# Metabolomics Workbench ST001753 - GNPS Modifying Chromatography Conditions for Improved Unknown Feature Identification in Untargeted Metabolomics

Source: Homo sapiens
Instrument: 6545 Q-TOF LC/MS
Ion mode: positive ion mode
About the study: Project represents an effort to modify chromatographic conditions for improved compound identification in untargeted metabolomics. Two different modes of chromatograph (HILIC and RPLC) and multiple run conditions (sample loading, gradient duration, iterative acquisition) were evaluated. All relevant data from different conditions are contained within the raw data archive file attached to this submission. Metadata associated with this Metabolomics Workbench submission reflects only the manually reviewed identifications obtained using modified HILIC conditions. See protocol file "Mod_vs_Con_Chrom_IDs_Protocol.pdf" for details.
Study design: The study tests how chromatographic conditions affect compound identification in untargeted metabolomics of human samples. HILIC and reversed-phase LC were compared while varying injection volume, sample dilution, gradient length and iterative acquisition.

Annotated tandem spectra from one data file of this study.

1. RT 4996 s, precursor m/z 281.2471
43.0549: 413, 55.0550: 390 C4H7+, 57.0705: 999 C4H9+, 67.0550: 644 C5H7+, 69.0700: 763 C5H9+, 71.0861: 761 C5H11+, 81.0698: 487 C6H9+, 83.0856: 388 C6H11+, 95.0853: 494 C7H11+, 97.1015: 252 C7H13+, 109.1009: 320 C8H13+, 119.0855: 158 C9H11+, 121.1013: 150, 123.1167: 134 C9H15+
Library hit: 9,10-Dihydroxystearic acid; C18H36O4; [M+H-2H2O]+; C(CCCCC(O)C(O)CCCCCCCC)CCC(=O)O. Shorthand FA 18:0;O2. Chain isomers are possible.

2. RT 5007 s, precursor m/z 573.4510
81.0700: 49 C6H9+, 83.0852: 88 C6H11+, 123.1165: 42 C9H15+, 125.0964: 70 C8H13O+, 157.0841: 40, 171.0986: 45, 279.2303: 105 C18H31O2+, 401.3401: 46 C27H45O2+, 423.3189: 60, 537.4275: 121 C36H57O3+ loss of 2 H2O, 541.3787: 59, 555.4376: 262 C36H59O4+ loss of H2O, 556.4423: 48, 573.4457: 999 precursor
Ion formula C36H61O5+; adduct and structure open. (p = 0.96)

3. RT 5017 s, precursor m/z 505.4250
81.0695: 68 C6H9+, 83.0856: 115 C6H11+, 95.0851: 71 C7H11+, 109.1017: 75 C8H13+, 225.1451: 99, 249.1827: 72 C16H25O2+, 251.1987: 146 C16H27O2+, 357.2790: 88, 361.3054: 67, 445.4043: 140 C30H53O2+ loss of C2H4O2, 451.3943: 94 C32H51O+ loss of 3 H2O, 469.4005: 403 C32H53O2+ loss of 2 H2O, 487.4127: 283 C32H55O3+ loss of H2O, 505.4211: 999 precursor
Ion formula C32H57O4+; adduct and structure open. (p = 0.91)

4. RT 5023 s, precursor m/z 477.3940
81.0686: 78 C6H9+, 83.0853: 109 C6H11+, 93.0690: 75 C7H9+, 175.1453: 109, 333.2766: 85 C22H37O2+, 335.2910: 147, 343.2972: 76 C24H39O+, 415.3481: 75, 417.3707: 317 C28H49O2+ loss of C2H4O2, 431.3867: 126 C29H51O2+ loss of CH2O2, 441.3708: 598 C30H49O2+ loss of 2 H2O, 442.3729: 90, 459.3812: 532 C30H51O3+ loss of H2O, 477.3911: 999 precursor
Ion formula C30H53O4+; adduct and structure open. (p = 0.96)

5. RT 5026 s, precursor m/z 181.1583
41.0392: 225 C3H5+, 43.0544: 160 C3H7+, 55.0546: 999 C4H7+, 57.0705: 152 C4H9+, 67.0548: 237 C5H7+, 69.0702: 422 C5H9+, 79.0553: 203, 81.0700: 396 C6H9+, 83.0859: 329 C6H11+ loss of C6H10O, 93.0707: 242 C7H9+ loss of C5H12O, 95.0857: 311 C7H11+ loss of C5H10O, 97.1010: 122 C7H13+ loss of C5H8O, 107.0854: 209 C8H11+ loss of C4H10O, 121.1011: 160 C9H13+ loss of C3H8O
Ion formula C12H21O+; adduct and structure open. (p = 1.00)

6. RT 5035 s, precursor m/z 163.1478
41.0399: 351, 55.0546: 374 C4H7+, 61.9281: 153, 67.0555: 410, 77.0384: 339 C6H5+ loss of C6H14, 79.0551: 754 C6H7+ loss of C6H12, 81.0700: 616 C6H9+ loss of C6H10, 91.0544: 394 C7H7+ loss of C5H12, 93.0696: 999 C7H9+ loss of C5H10, 95.0863: 402 C7H11+ loss of C5H8, 105.0341: 224, 107.0852: 548 C8H11+ loss of C4H8, 121.1016: 217 C9H13+ loss of C3H6, 163.1477: 196 precursor
Ion formula C12H19+; adduct and structure open. (p = 1.00)

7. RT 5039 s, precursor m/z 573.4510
67.0544: 70 C5H7+, 95.0856: 106 C7H11+, 97.1020: 91 C7H13+, 125.0967: 121 C8H13O+, 171.1005: 221 C9H15O3+, 279.2294: 89 C18H31O2+, 317.2466: 65 C21H33O2+, 331.2614: 68 C22H35O2+, 385.3445: 191 C27H45O+, 387.3240: 95 C26H43O2+, 519.4186: 65 C36H55O2+ loss of 3 H2O, 537.4286: 237 C36H57O3+ loss of 2 H2O, 555.4381: 539 C36H59O4+ loss of H2O, 573.4469: 999 precursor
Ion formula C36H61O5+; adduct and structure open. (p = 0.96)

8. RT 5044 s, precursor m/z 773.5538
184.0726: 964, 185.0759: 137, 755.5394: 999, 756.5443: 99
Not annotated.

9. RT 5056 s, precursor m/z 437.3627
57.0705: 261 C4H9+, 67.0552: 262 C5H7+, 71.0858: 327 C5H11+, 81.0706: 347 C6H9+, 83.0860: 406 C6H11+, 95.0855: 420 C7H11+, 97.1007: 321 C7H13+, 109.1012: 247 C8H13+, 123.1160: 285 C9H15+, 221.2246: 517 C16H29+, 233.2251: 515 C17H29+, 235.2412: 259 C17H31+, 401.3393: 999 C27H45O2+ loss of 2 H2O, 419.3492: 384 C27H47O3+ loss of H2O
Ion formula C27H49O4+; adduct and structure open. (p = 0.98)

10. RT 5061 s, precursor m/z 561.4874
67.0541: 25 C5H7+, 69.0700: 31 C5H9+, 81.0703: 45 C6H9+, 95.0856: 46 C7H11+, 135.1166: 24 C10H15+, 279.2287: 34, 293.2459: 56 C19H33O2+, 319.2239: 152 C20H31O3+, 321.2775: 24 C21H37O2+, 405.3728: 34 C27H49O2+, 449.3654: 28, 525.4616: 88 C36H61O2+ loss of 2 H2O, 543.4774: 90 C36H63O3+ loss of H2O, 561.4844: 999 precursor
Ion formula C36H65O4+; adduct and structure open. (p = 0.99)

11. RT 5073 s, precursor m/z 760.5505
184.0721: 999 C5H15NO4P+, 742.5375: 771 C41H77NO8P+ loss of H2O, 743.5381: 139
Best ion formula, uncertain: C41H79NO9P+.

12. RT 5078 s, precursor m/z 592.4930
81.0701: 131 C6H9+, 95.0853: 241 C7H11+, 104.1069: 128, 109.1019: 163 C8H13+, 171.1012: 236 C9H15O3+, 279.2300: 375 C18H31O2+, 291.2303: 168 C19H31O2+, 389.3410: 433 C26H45O2+, 403.3550: 421 C27H47O2+, 521.4320: 187 C36H57O2+ loss of H9NO3, 539.4428: 237 C36H59O3+ loss of 2 H2O + NH3, 557.4536: 999 C36H61O4+ loss of H2O + NH3, 558.4550: 133, 575.4653: 472 C36H63O5+ loss of NH3
Best ion formula, uncertain: C36H66NO5+. (p = 0.69)

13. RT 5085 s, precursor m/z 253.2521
41.0395: 122 C3H5+, 43.0547: 533 C3H7+, 55.0546: 462 C4H7+, 57.0706: 988 C4H9+, 67.0547: 484 C5H7+, 69.0705: 105 C5H9+, 71.0863: 999 C5H11+, 81.0702: 500 C6H9+, 83.0860: 82 C6H11+, 85.1016: 357 C6H13+, 95.0855: 466 C7H11+, 109.1004: 171 C8H13+, 123.1155: 163 C9H15+, 155.1421: 99 C10H19O+ loss of C7H14
Ion formula C17H33O+; adduct and structure open. (p = 1.00)

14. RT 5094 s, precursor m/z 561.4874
57.0703: 40 C4H9+, 67.0546: 49 C5H7+, 81.0711: 30, 95.0855: 56 C7H11+, 209.1528: 29 C13H21O2+, 279.2307: 54 C18H31O2+, 293.2476: 44 C19H33O2+, 307.2628: 38 C20H35O2+, 321.2782: 53 C21H37O2+, 419.3856: 29 C28H51O2+, 449.3626: 30 C28H49O4+, 525.4630: 79 C36H61O2+ loss of 2 H2O, 543.4737: 155 C36H63O3+ loss of H2O, 561.4858: 999 precursor
Ion formula C36H65O4+; adduct and structure open. (p = 0.99)

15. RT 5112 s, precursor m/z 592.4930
95.0859: 63 C7H11+, 97.1006: 175 C7H13+, 109.1014: 58 C8H13+, 125.0959: 281 C8H13O+, 155.1057: 60 C9H15O2+, 171.1010: 701 C9H15O3+, 279.2306: 116 C18H31O2+, 387.3604: 237 C27H47O+, 403.3556: 196 C27H47O2+, 521.4355: 112 C36H57O2+ loss of H9NO3, 539.4449: 327 C36H59O3+ loss of 2 H2O + NH3, 557.4549: 999 C36H61O4+ loss of H2O + NH3, 558.4570: 130, 575.4647: 525 C36H63O5+ loss of NH3
Likely formula C36H62O5 ([M+NH4]+, ion C36H66NO5+). (p = 0.81)

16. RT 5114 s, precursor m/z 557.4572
57.0706: 45 C4H9+, 95.0860: 59 C7H11+, 121.1008: 60 C9H13+, 123.1165: 41 C9H15+, 171.1016: 35 C9H15O3+, 265.2130: 43, 279.2311: 46 C18H31O2+, 303.2280: 39, 419.4247: 58 C29H55O+, 445.3321: 50 C28H45O4+, 521.4335: 112 C36H57O2+ loss of 2 H2O, 539.4455: 150 C36H59O3+ loss of H2O, 540.4451: 37, 557.4542: 999 precursor
Best ion formula, uncertain: C36H61O4+. (p = 0.82)

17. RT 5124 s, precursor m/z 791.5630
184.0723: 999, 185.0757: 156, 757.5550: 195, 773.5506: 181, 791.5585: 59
Unknown.

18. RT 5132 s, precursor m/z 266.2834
41.0392: 143 C3H5+, 43.0544: 417 C3H7+, 55.0544: 727 C4H7+, 56.0495: 592 C3H6N+, 67.0544: 751 C5H7+, 69.0696: 958 C5H9+, 70.0653: 132 C4H8N+, 81.0696: 999 C6H9+, 83.0853: 649 C6H11+, 93.0696: 128 C7H9+, 95.0850: 994 C7H11+, 97.1003: 129 C7H13+, 109.1007: 426 C8H13+, 266.2826: 776 precursor
Ion formula C18H36N+; adduct and structure open. (p = 1.00)

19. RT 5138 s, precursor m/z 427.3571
57.0701: 71 C4H9+, 69.0701: 260 C5H9+, 83.0856: 103 C6H11+, 97.1013: 63 C7H13+, 111.1174: 65 C8H15+, 149.0952: 42 C10H13O+, 163.1105: 43 C11H15O+, 165.0907: 999 C10H13O2+, 177.0914: 48 C11H13O2+, 191.1056: 75 C12H15O2+, 203.1047: 53 C13H15O2+, 205.1216: 142 C13H17O2+, 217.1209: 45 C14H17O2+, 427.3577: 82 precursor
Ion formula C29H47O2+; adduct and structure open. (p = 0.99)

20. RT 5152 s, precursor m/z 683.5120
86.0964: 123 C5H12N+, 146.9808: 37, 500.4416: 242, 624.4350: 691 C33H64NNaO6P+ loss of C3H9N, 625.4379: 78, 683.5093: 999 precursor
Likely formula C36H73N2O6P ([M+Na]+, ion C36H73N2NaO6P+). (p = 0.95)

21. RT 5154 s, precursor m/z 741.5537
86.0966: 75 C5H12N+, 558.4830: 146, 559.4843: 17, 682.4755: 412 C36H70NNaO7P+ loss of C3H9N, 683.4787: 37, 741.5496: 999 precursor
Likely formula C39H79N2O7P ([M+Na]+, ion C39H79N2NaO7P+). Class: Sphingolipids. (p = 0.94)

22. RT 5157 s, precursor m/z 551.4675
44.0500: 164, 81.0691: 249 C6H9+, 95.0850: 509 C7H11+, 97.1022: 250 C7H13+, 109.1011: 234 C8H13+, 111.1172: 132 C8H15+, 265.2158: 309 C17H29O2+, 279.2293: 185 C18H31O2+, 415.3527: 159, 479.4243: 158 C34H55O+ loss of H8O4, 487.4515: 249 C33H59O2+ loss of CH2O2 + H2O, 497.4342: 828 C34H57O2+ loss of 3 H2O, 515.4447: 715 C34H59O3+ loss of 2 H2O, 533.4545: 999 C34H61O4+ loss of H2O
Best ion formula, uncertain: C34H63O5+. (p = 0.80)

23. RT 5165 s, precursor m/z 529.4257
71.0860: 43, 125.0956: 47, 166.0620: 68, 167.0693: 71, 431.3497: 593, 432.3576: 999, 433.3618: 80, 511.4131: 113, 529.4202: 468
Unassigned.

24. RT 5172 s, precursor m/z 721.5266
86.0968: 138 C5H12N+, 146.9787: 40, 184.0726: 48, 538.4551: 231, 539.4532: 26, 662.4497: 442 C36H66NNaO6P+ loss of C3H9N, 663.4518: 50, 721.5228: 999 precursor
Likely formula C39H75N2O6P ([M+Na]+, ion C39H75N2NaO6P+). Class: Sphingolipids. (p = 0.92)

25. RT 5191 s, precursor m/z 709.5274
86.0968: 88 C5H12N+, 146.9820: 30 C2H5NaO4P+, 526.4587: 257, 527.4600: 30, 650.4512: 512 C35H66NNaO6P+ loss of C3H9N, 651.4532: 67, 709.5246: 999 precursor
[M+Na]+ of SM 33:2;O2, C38H75N2O6P. (p = 0.99)

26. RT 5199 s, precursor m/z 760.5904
184.0725: 999 C5H15NO4P+, 742.5734: 848 C42H81NO7P+ loss of H2O, 743.5757: 101
Likely formula C42H82NO8P ([M+H]+, ion C42H83NO8P+). (p = 0.95)

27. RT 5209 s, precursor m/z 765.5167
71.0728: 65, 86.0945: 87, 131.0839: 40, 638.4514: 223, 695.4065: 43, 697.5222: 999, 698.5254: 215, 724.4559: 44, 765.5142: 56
No confident match or formula.

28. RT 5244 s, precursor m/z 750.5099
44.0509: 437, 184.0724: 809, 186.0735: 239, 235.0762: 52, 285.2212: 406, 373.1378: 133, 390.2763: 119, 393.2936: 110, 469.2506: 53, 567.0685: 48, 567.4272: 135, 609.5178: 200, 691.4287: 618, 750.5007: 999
Not annotated.

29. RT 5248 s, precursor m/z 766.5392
67.0543: 66 C5H7+, 81.0696: 44 C6H9+, 85.1010: 128 C6H13+, 157.0975: 60, 184.0723: 210 C5H15NO4P+, 201.1601: 74, 214.1677: 43, 267.2074: 132 C13H32O3P+, 328.2641: 68 C22H34NO+, 341.3039: 210 C21H41O3+, 342.3055: 47, 607.5038: 50, 625.5189: 999 C41H69O4+, 626.5223: 180
Ion formula C43H77NO8P+; adduct and structure open. (p = 0.99)

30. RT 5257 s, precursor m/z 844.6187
85.0289: 35 C4H5O2+, 184.0721: 134 C5H15NO4P+, 185.0742: 41, 264.2666: 255 C18H34N+, 265.2728: 20, 282.2751: 29, 502.4997: 200 C34H64NO+, 503.4978: 23, 520.5086: 126 C34H66NO2+, 716.9749: 17, 785.4655: 35, 798.4799: 41, 810.5891: 33 C50H83O6P+•, 844.6126: 999 precursor
[M+H]+ of PC O-42:8, C50H86NO7P (rule-based lipid annotation).

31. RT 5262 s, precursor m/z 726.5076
86.0966: 74 C5H12N+, 146.9814: 157 C2H5NaO4P+, 184.0736: 28, 521.4537: 44, 543.4370: 127, 544.4393: 19, 667.4299: 286 C35H65NaO8P+ loss of C3H9N, 668.4329: 38, 726.5043: 999 precursor
[M+Na]+ of PC 30:1, C38H74NO8P. (p = 0.96)

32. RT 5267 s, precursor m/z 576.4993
67.0546: 145 C5H7+, 69.0711: 78, 81.0698: 385 C6H9+, 83.0869: 110, 95.0863: 324 C7H11+, 109.1006: 256 C8H13+, 111.1164: 71 C8H15+, 137.1323: 181 C10H17+, 149.1297: 83, 187.1493: 105, 209.1555: 92, 279.2303: 999 C18H31O2+, 280.2321: 91, 559.4698: 271 C36H63O4+ loss of NH3
Likely formula C36H62O4 ([M+NH4]+, ion C36H66NO4+). (p = 0.95).
Structure candidates for C36H62O4 [M+NH4]+, most likely first: CCCCCC=CCC=CCCCCCCCC(=O)OC(C=CC=CCCCCCCCC(=O)O)CCCCC: 0.15; CCCCCC=CCC=CCCCCCCCC(=O)OC(CC=CCC=CCCCCCCCC(=O)O)CCC: 0.10; FAHFA 18:2/18:2, CCCCCC=CCC=CCCCCCCCC(=O)OC(C=CCC=CCCCCC)CCCCCCC(=O)O: 0.07; not listed: 0.68

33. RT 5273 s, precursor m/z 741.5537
86.0962: 74 C5H12N+, 558.4860: 133, 682.4774: 459 C36H70NNaO7P+ loss of C3H9N, 683.4764: 56 C35H69N2NaO7P+ loss of C4H10, 741.5507: 999 precursor
Likely formula C39H79N2O7P ([M+Na]+, ion C39H79N2NaO7P+). (p = 0.94)
